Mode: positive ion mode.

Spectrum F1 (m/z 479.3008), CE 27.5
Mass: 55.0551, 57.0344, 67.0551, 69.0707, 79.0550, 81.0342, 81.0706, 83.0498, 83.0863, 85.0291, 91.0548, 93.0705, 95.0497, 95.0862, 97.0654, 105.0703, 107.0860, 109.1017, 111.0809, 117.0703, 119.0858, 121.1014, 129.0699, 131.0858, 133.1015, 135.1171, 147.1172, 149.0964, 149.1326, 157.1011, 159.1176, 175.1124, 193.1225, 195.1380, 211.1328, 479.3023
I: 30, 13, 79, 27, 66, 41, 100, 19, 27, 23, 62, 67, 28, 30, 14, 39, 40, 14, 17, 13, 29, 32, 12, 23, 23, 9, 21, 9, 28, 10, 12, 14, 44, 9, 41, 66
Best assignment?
Ion formula C27H43O7+; adduct and structure open. (p = 0.93).

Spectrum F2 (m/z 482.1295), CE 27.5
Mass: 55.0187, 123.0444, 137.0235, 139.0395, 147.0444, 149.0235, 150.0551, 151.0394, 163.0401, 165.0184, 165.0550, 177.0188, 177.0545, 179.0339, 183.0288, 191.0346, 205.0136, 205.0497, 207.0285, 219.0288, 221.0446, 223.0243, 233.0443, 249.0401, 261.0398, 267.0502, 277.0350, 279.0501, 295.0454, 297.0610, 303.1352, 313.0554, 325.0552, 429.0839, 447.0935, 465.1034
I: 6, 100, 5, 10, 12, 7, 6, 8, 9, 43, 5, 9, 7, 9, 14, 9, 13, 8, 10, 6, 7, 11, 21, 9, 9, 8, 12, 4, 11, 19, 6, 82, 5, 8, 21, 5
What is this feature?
Ion C21H24NO12+, likely [M+NH4]+ of C21H20O12; structure open. Likely class: Flavonoids. (p = 0.92).

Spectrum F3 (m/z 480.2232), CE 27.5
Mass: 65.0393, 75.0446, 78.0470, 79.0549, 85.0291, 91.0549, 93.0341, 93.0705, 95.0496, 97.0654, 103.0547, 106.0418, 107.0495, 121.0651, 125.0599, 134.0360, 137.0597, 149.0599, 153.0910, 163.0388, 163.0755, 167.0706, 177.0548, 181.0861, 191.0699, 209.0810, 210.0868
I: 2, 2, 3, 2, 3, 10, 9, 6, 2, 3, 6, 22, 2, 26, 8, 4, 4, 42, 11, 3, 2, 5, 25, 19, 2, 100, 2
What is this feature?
Ion C24H34NO9+, likely [M+NH4]+ of C24H30O9; structure open. (p = 0.94).

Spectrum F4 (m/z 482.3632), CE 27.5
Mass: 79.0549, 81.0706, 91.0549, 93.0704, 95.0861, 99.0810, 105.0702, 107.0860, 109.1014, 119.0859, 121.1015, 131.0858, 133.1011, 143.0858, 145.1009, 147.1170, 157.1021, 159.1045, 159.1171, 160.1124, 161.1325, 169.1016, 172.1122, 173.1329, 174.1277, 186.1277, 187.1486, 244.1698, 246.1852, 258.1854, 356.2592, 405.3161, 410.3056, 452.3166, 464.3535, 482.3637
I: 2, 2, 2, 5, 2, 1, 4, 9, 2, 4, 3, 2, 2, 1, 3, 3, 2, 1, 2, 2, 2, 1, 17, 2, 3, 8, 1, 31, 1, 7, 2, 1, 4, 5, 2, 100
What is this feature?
Formula only (level 4): ion C31H48NO3+; adduct uncertain.

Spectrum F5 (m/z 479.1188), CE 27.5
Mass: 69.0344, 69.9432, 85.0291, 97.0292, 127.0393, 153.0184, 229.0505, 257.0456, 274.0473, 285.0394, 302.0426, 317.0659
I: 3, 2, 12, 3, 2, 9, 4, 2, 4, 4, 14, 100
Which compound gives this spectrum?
[M+H]+ of Isorhamnetin-3-O-glucoside (C22H22O12); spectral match. COc1cc(-c2oc3cc(O)cc(O)c3c(=O)c2OC2OC(CO)C(O)C(O)C2O)ccc1O A positional isomer or stereoisomer could give the same spectrum. (Phenylpropanoids and polyketides / Flavonoids).

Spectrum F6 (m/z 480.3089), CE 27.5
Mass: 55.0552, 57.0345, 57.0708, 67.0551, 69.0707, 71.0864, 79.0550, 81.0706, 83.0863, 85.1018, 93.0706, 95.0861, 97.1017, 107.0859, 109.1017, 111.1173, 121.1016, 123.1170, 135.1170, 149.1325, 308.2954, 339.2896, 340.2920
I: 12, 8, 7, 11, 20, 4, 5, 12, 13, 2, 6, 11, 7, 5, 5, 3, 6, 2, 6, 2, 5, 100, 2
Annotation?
LPE 18:1, C23H46NO7P, [M+H]+; lysophosphatidylethanolamine by its class-specific fragments. The chain is known only by its carbons and double bonds.

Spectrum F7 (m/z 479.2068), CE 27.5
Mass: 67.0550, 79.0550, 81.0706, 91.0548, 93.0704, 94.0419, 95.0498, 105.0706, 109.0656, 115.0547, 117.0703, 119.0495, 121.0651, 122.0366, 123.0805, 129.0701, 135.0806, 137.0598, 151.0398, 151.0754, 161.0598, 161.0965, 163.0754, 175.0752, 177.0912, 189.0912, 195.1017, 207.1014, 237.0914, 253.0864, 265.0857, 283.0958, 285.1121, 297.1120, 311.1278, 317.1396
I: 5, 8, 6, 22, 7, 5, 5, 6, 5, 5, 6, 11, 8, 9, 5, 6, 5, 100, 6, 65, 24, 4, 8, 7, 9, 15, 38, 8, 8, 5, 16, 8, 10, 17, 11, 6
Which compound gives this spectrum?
Ion formula C28H31O7+; adduct and structure open. (p = 0.93).

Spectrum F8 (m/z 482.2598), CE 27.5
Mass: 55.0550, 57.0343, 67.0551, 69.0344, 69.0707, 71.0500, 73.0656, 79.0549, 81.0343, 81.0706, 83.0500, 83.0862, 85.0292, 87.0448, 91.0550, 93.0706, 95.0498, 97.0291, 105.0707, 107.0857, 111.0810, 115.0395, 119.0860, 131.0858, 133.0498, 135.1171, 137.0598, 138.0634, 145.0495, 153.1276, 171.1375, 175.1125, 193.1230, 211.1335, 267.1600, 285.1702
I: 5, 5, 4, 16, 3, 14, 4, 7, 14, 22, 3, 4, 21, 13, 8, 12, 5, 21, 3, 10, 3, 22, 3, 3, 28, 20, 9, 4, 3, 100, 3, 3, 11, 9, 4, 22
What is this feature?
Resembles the [M+NH4]+ spectrum of a known compound (CC(O)C=CC1C(C)CC(OC2OC(COC3OCC(O)(CO)C3O)C(O)C(O)C2O)CC1(C)C, m/z 524.3065); the precursor differs by -C3H6. Formula C21H36O11, [M+NH4]+. Treat the relationship as a lead only.

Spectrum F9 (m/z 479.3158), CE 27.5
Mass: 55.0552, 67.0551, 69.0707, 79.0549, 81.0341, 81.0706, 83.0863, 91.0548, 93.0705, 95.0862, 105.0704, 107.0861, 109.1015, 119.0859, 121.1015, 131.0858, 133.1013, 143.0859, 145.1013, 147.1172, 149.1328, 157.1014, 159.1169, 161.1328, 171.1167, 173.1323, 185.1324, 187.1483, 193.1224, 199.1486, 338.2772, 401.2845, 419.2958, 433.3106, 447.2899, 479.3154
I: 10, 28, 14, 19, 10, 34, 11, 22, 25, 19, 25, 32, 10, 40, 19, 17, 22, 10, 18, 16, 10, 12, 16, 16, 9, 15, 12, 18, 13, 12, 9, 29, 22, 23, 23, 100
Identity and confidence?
Level 4: C31H43O4+.

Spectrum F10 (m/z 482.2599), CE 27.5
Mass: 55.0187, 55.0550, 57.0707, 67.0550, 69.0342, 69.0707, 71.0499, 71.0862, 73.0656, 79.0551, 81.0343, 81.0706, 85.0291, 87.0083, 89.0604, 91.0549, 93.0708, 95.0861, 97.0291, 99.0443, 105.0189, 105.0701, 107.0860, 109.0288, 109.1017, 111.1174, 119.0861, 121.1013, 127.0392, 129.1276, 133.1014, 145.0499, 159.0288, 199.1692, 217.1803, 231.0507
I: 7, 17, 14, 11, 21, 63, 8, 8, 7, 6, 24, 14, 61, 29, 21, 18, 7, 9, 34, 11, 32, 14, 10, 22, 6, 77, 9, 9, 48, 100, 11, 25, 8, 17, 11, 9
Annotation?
Ion C21H40NO11+, likely [M+NH4]+ of C21H36O11; structure open. Likely class: Fatty Acyls. (p = 0.97).

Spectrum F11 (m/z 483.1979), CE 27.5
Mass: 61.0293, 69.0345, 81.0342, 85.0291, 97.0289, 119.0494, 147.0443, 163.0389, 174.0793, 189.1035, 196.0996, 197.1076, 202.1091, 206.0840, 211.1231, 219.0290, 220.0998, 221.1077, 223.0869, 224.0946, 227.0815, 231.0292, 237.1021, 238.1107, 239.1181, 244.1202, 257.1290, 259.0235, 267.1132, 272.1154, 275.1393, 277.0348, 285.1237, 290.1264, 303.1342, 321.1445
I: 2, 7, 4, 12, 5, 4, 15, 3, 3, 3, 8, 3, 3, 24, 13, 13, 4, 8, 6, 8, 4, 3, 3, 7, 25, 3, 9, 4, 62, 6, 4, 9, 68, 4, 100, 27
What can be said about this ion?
Ion C22H31N2O10+, likely [M+H]+ of C22H30N2O10; structure open. (p = 0.92).

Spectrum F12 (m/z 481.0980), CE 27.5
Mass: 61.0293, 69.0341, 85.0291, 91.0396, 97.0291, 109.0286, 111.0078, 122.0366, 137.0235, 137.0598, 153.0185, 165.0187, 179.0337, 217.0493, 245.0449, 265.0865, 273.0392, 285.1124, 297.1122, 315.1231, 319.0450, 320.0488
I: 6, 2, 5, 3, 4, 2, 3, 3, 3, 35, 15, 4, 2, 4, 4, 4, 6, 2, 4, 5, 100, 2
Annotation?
Level 3: C21H20O13 | [M+H]+ | Myricetin-3-O-galactoside or isomer | O=c1c(OC2OC(CO)C(O)C(O)C2O)c(-c2cc(O)c(O)c(O)c2)oc2cc(O)cc(O)c12. Compound class: Phenylpropanoids and polyketides / Flavonoids.

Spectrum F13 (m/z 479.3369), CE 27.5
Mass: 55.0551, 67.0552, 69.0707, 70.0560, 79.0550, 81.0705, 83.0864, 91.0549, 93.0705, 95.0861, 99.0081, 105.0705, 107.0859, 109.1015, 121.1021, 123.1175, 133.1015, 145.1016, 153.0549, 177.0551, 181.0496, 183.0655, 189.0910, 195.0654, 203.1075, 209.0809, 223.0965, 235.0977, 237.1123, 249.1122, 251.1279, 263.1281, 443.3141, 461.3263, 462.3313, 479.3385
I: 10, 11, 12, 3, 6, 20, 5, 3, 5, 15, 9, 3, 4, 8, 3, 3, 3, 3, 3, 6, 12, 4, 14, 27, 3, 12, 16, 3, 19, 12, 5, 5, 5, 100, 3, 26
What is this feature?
Ion formula C28H47O6+; adduct and structure open. (p = 0.97).

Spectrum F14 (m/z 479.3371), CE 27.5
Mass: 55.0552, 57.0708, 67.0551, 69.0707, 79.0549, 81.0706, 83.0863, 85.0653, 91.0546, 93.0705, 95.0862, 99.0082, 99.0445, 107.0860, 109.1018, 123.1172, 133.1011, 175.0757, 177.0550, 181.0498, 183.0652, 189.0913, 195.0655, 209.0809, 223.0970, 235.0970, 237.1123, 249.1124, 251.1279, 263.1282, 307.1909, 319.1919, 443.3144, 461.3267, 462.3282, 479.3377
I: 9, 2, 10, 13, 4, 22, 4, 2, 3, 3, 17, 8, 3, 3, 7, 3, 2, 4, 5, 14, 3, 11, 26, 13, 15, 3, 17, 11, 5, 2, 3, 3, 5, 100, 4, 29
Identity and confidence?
Ion formula C28H47O6+; adduct and structure open. (p = 0.97).

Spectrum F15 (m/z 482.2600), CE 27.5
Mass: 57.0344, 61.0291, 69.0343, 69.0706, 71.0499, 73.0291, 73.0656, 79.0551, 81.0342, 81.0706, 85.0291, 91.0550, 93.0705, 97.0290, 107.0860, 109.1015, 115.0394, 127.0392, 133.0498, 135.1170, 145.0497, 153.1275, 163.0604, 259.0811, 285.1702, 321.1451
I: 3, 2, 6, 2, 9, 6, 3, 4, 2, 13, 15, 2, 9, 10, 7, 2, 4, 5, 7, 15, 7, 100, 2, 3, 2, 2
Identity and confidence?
Ion C21H40NO11+, likely [M+NH4]+ of C21H36O11; structure open. (p = 0.95).
Structure candidates for C21H36O11 [M+NH4]+, most likely first: C=CC1(C)CCC(C(C)(C)OC2OC(COC3OCC(O)(CO)C3O)C(O)C(O)C2O)O1 (13%); CC1(C)C2CCC(O)(COC3OC(COC4OCC(O)(CO)C4O)C(O)C(O)C3O)C1C2 (4%); CC1(C)OC2(C)CCC1CC2OC1OC(COC2OCC(O)(CO)C2O)C(O)C(O)C1O (4%); Linalool oxide D 3-[apiosyl-(1->6)-glucoside], C=CC1(C)CCC(OC2OC(COC3OCC(O)(CO)C3O)C(O)C(O)C2O)C(C)(C)O1 (4%); not listed (75%)

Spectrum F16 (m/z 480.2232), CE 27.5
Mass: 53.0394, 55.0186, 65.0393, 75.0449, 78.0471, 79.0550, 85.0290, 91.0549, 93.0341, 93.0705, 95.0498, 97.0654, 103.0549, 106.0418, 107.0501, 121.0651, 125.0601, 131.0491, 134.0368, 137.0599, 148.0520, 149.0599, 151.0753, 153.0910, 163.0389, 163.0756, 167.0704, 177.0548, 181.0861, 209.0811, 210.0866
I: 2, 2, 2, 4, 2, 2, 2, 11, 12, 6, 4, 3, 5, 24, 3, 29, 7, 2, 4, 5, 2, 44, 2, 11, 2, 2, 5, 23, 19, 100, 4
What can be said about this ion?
Ion C24H34NO9+, likely [M+NH4]+ of C24H30O9; structure open. (p = 0.94).

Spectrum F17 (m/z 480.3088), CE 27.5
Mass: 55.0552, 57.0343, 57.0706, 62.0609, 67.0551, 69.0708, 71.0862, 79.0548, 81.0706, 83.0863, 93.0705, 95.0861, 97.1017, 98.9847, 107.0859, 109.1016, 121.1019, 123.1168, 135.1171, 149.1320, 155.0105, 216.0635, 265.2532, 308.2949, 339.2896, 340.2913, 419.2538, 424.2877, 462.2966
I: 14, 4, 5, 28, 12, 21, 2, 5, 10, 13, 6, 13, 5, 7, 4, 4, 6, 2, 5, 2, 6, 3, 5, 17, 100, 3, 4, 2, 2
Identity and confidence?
lysophosphatidylethanolamine; LPE 18:1; C23H46NO7P; [M+H]+.

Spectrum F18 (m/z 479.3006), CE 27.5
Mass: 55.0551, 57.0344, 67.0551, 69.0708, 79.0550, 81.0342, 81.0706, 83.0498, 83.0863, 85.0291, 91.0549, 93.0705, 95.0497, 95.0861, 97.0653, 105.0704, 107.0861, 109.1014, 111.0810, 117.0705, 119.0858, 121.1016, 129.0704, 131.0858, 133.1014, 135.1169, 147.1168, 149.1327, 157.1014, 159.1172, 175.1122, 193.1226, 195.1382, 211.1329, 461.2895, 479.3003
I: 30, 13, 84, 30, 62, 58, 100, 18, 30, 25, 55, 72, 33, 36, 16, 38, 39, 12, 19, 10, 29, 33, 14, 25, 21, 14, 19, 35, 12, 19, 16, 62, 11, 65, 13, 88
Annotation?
Ion formula C27H43O7+; adduct and structure open. (p = 0.93).

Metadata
Species named by the depositors: Rosa multiflora
MS platform: Q Exactive
Data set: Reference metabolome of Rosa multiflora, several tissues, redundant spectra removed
